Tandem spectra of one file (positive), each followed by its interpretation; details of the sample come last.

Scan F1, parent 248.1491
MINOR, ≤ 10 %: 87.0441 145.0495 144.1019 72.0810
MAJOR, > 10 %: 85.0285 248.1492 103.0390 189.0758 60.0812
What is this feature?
Neutral losses: C3H9N (trimethylamine) to 189.0758. Characteristic ions: 85.0285 acylcarnitine marker. Lipid CAR 4:0;O (C11H21NO5, [M+H]+), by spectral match. Compound class: acylcarnitine. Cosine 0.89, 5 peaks. Elutes at 23 s.

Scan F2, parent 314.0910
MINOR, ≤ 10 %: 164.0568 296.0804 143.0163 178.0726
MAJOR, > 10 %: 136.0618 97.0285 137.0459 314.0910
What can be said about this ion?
Diagnostic: 136.0618 protonated adenine. Tentative: 5'-Deoxy-5'-(methylsulfinyl)adenosine (C11H15N5O4S, [M+H]+), CS(=O)CC1OC(n2cnc3c(N)ncnc32)C(O)C1O, or a close isomer. (5'-deoxyribonucleosides). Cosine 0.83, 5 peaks. Elutes at 23 s.

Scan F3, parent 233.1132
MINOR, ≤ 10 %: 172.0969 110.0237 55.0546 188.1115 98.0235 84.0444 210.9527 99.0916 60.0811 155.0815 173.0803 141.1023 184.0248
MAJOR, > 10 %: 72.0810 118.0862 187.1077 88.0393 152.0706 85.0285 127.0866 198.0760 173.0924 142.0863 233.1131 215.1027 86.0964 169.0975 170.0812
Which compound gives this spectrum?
Main product ions: 187.1077 C8H15N2O3+, 152.0706 C8H10NO2+, 127.0866 C6H11N2O+, 118.0862 C5H12NO2+, 88.0393 C3H6NO2+, 72.0810 C4H10N+. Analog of aspartylleucine (CC(C)CC(NC(=O)C(N)CC(=O)O)C(=O)O); mass difference -14.0157, -CH2. Ion C9H17N2O5+, neutral C9H16N2O5. Probably one CH2 fewer (demethylated form or lower homolog); the site is not known. The link is tentative. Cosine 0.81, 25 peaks. Elutes at 23 s.

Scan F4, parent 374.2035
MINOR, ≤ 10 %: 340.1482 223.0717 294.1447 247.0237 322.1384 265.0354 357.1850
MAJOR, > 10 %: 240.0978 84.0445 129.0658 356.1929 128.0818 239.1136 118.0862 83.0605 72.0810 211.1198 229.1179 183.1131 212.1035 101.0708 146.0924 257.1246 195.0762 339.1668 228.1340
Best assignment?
C15H28N5O6+; most likely C15H27N5O6 as [M+H]+. No structure assigned. Class: Polypeptides. Elutes at 25 s.
Possible structures for C15H27N5O6 [M+H]+ (probability): Gln-Gln-Val, CC(C)C(NC(=O)C(CCC(N)=O)NC(=O)C(N)CCC(N)=O)C(=O)O (0.45); not listed (0.55)

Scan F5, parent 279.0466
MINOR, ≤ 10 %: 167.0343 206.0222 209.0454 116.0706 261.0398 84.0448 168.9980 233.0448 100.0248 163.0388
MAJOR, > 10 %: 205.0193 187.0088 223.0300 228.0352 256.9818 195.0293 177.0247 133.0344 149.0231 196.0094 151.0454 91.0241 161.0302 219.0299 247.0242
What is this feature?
No annotation. Elutes at 27 s.

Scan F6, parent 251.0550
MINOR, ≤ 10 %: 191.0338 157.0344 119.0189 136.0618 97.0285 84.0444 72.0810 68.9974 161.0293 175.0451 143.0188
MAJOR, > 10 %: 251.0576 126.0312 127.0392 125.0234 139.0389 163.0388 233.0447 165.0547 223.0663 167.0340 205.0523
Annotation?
Unknown. Elutes at 28 s.

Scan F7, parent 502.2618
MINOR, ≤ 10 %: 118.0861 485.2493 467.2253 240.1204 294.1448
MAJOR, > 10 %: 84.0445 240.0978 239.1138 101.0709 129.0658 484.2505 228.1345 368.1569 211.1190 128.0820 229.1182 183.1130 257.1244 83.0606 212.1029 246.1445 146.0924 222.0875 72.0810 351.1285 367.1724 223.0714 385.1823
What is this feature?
C20H36N7O8+; most likely C20H35N7O8 as [M+H]+. No structure assigned. Class: Polypeptides. Elutes at 29 s.
Possible structures for C20H35N7O8 [M+H]+ (probability): CC(C)C(NC(=O)C(CCC(N)=O)NC(=O)C(CCC(N)=O)NC(=O)C(N)CCC(N)=O)C(=O)O (in silico) (0.17); not listed (0.83)

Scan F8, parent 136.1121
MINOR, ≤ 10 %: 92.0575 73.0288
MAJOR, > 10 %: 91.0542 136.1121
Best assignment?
Ion formula C9H14N+; adduct and structure open. Class: Benzene and substituted derivatives. Elutes at 31 s.

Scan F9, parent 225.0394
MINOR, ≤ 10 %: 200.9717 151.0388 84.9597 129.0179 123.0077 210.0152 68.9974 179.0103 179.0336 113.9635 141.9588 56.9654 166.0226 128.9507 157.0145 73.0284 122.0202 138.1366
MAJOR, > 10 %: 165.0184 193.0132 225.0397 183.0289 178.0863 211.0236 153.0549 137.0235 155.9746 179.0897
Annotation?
Fragment formulas: 193.0132 C9H5O5+, 183.0289 C8H7O5+, 165.0184 C8H5O4+. Ion formula C10H9O6+; adduct and structure open. Elutes at 32 s.

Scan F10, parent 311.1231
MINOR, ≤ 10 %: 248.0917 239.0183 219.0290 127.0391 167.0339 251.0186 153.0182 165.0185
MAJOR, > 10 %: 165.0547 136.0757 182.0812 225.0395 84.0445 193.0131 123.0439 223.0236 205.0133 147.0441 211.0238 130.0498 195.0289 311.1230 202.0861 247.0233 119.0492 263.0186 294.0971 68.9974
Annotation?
Peaks explained: 165.0547 C9H9O3+, 136.0757 C8H10NO+. Formula C14H18N2O6, ion [M+H]+. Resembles Glutamyltyrosine (NC(CCC(=O)NC(Cc1ccc(O)cc1)C(=O)O)C(=O)O) but not peak for peak; possibly an isomer. Compound class: Organic acids and derivatives > Carboxylic acids and derivatives. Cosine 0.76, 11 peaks. Elutes at 33 s.

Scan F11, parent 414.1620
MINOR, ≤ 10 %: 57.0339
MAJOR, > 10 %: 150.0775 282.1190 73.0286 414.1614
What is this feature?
Fragment formulas: 150.0775 C6H8N5+, 73.0286 C3H5O2+, 57.0339 C3H5O+. C16H24N5O8+; most likely C16H23N5O8 as [M+H]+. No structure assigned. Class: Purine nucleosides. Elutes at 34 s.
Possible structures for C16H23N5O8 [M+H]+ (probability): CNc1ncnc2c1ncn2C1OC(COC2OC(CO)C(O)C2O)C(O)C1O (0.19); CNc1ncnc2c1ncn2C1OC(COC2OCC(O)C(O)C2O)C(O)C1O (in silico) (0.12); not listed (0.69)

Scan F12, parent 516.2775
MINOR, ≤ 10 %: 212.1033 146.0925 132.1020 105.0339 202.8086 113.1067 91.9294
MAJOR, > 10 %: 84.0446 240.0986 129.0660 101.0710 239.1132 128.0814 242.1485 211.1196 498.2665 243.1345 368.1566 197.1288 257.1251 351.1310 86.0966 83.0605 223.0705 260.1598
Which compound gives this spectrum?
Fragment formulas: 129.0660 C5H9N2O2+, 101.0710 C4H9N2O+, 84.0446 C4H6NO+. C21H38N7O8+; most likely C21H37N7O8 as [M+H]+. No structure assigned. Class: Polypeptides. Elutes at 37 s.
Possible structures for C21H37N7O8 [M+H]+ (probability): CC(C)CC(NC(=O)C(CCC(N)=O)NC(=O)C(CCC(N)=O)NC(=O)C(N)CCC(N)=O)C(=O)O (in silico) (0.07); CCC(C)C(NC(=O)C(CCC(N)=O)NC(=O)C(CCC(N)=O)NC(=O)C(N)CCC(N)=O)C(=O)O (in silico) (0.05); not listed (0.88)

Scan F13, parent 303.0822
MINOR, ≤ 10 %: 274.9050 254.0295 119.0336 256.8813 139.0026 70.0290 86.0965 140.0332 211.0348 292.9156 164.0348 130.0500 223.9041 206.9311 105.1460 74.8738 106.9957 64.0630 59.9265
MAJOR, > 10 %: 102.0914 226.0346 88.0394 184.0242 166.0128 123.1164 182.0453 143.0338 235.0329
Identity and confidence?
Main product ions: 226.0346 C9H8NO6+, 184.0242 C7H6NO5+, 166.0128 C7H4NO4+, 123.1164 C9H15+, 102.0914 C5H12NO+, 88.0394 C3H6NO2+. C11H15N2O8+; most likely C11H14N2O8 as [M+H]+. No structure assigned. Class: Carboxylic acids and derivatives. Elutes at 37 s.

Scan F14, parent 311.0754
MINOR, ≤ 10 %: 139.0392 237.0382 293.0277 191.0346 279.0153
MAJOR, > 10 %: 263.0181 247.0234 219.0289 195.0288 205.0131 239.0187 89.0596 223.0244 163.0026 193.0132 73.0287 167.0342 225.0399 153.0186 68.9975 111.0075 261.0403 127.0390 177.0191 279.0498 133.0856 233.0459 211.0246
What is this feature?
Assigned ions: 263.0181 C12H7O7+, 247.0234 C12H7O6+, 219.0289 C11H7O5+, 195.0288 C9H7O5+. C14H15O8+; most likely C14H14O8 as [M+H]+. No structure assigned. Elutes at 39 s.

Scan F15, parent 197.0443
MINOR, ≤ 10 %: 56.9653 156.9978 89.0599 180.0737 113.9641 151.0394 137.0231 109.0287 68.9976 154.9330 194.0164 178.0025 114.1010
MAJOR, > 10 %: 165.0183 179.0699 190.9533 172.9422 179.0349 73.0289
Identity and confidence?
Main product ions: 179.0349 C9H7O4+, 165.0183 C8H5O4+. Ion formula C9H9O5+; adduct and structure open. Elutes at 40 s.

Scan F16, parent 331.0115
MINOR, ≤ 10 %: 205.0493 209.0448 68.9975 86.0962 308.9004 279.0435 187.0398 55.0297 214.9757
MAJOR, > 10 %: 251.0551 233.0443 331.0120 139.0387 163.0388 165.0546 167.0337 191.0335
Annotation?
Fragments: 251.0551 C12H11O6+, 233.0443 C12H9O5+, 163.0388 C9H7O3+, 139.0387 C7H7O3+. Ion formula C12H11O9S+; adduct and structure open. Class: Organic sulfuric acids and derivatives. Elutes at 43 s.

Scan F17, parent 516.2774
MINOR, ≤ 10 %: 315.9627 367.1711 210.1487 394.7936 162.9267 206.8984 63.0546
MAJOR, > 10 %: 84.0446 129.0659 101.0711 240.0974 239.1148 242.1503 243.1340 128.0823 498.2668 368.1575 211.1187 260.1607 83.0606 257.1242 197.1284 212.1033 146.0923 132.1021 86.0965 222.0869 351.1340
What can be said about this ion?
Assigned ions: 129.0659 C5H9N2O2+, 84.0446 C4H6NO+. C21H38N7O8+; most likely C21H37N7O8 as [M+H]+. No structure assigned. Class: Polypeptides. Elutes at 57 s.
Possible structures for C21H37N7O8 [M+H]+ (probability): CC(C)CC(NC(=O)C(CCC(N)=O)NC(=O)C(CCC(N)=O)NC(=O)C(N)CCC(N)=O)C(=O)O (in silico) (0.07); CCC(C)C(NC(=O)C(CCC(N)=O)NC(=O)C(CCC(N)=O)NC(=O)C(N)CCC(N)=O)C(=O)O (in silico) (0.05); not listed (0.88)

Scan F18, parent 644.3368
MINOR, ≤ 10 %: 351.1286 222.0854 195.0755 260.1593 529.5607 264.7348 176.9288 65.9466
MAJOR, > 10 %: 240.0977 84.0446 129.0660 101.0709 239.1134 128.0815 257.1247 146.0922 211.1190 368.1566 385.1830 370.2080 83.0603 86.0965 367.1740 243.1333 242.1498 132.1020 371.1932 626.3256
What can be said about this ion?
C26H46N9O10+; most likely C26H45N9O10 as [M+H]+. No structure assigned. Class: Carboxylic acids and derivatives. Elutes at 59 s.
Possible structures for C26H45N9O10 [M+H]+ (probability): CC(C)CC(NC(=O)C(CCC(N)=O)NC(=O)C(CCC(N)=O)NC(=O)C(CCC(N)=O)NC(=O)C(N)CCC(N)=O)C(=O)O (in silico) (0.19); not listed (0.81)

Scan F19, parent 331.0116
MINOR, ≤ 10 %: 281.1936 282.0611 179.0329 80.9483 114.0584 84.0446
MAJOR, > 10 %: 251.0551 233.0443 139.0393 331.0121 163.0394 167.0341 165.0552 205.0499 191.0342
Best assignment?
Fragment formulas: 251.0551 C12H11O6+, 233.0443 C12H9O5+, 163.0394 C9H7O3+, 139.0393 C7H7O3+. C12H11O9S+; most likely C12H10O9S as [M+H]+. No structure assigned. Class: Organic sulfuric acids and derivatives. Elutes at 74 s.
Possible structures for C12H10O9S [M+H]+ (probability): O=S(=O)(O)Oc1cc(O)c(-c2c(O)cc(O)cc2O)c(O)c1 (0.41); O=S(=O)(O)Oc1cc(O)cc(O)c1-c1c(O)cc(O)cc1O (in silico) (0.08); not listed (0.51)

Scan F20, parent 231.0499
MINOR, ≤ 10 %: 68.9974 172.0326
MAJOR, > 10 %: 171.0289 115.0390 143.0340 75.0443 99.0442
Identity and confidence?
Assigned ions: 171.0289 C7H7O5+, 115.0390 C5H7O3+. Ion formula C9H11O7+; adduct and structure open. Elutes at 91 s.

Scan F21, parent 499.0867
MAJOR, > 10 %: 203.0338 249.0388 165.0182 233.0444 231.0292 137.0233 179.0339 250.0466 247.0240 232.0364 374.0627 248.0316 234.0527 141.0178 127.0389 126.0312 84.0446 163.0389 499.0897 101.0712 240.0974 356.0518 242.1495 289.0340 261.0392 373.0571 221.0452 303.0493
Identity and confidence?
Assigned ions: 249.0388 C12H9O6+, 233.0444 C12H9O5+, 231.0292 C12H7O5+, 203.0338 C11H7O4+, 165.0182 C8H5O4+, 137.0233 C7H5O3+. Ion formula C24H19O12+; adduct and structure open. Class: Tannins. Elutes at 93 s.

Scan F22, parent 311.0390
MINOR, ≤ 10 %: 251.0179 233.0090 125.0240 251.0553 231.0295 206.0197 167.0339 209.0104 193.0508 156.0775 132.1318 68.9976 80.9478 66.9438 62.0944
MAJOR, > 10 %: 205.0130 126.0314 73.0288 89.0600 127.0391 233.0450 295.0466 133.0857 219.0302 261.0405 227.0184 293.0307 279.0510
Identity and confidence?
Fragments: 127.0391 C6H7O3+, 73.0288 C3H5O2+. Best ion formula, uncertain: C13H11O9+. Elutes at 93 s.

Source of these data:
Source given for the study: environmental samples
MS platform: Q Exactive
Preparation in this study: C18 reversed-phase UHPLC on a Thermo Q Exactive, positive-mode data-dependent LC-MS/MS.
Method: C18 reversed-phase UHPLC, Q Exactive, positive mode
Project: EMP 500 Metabolomics
Tags: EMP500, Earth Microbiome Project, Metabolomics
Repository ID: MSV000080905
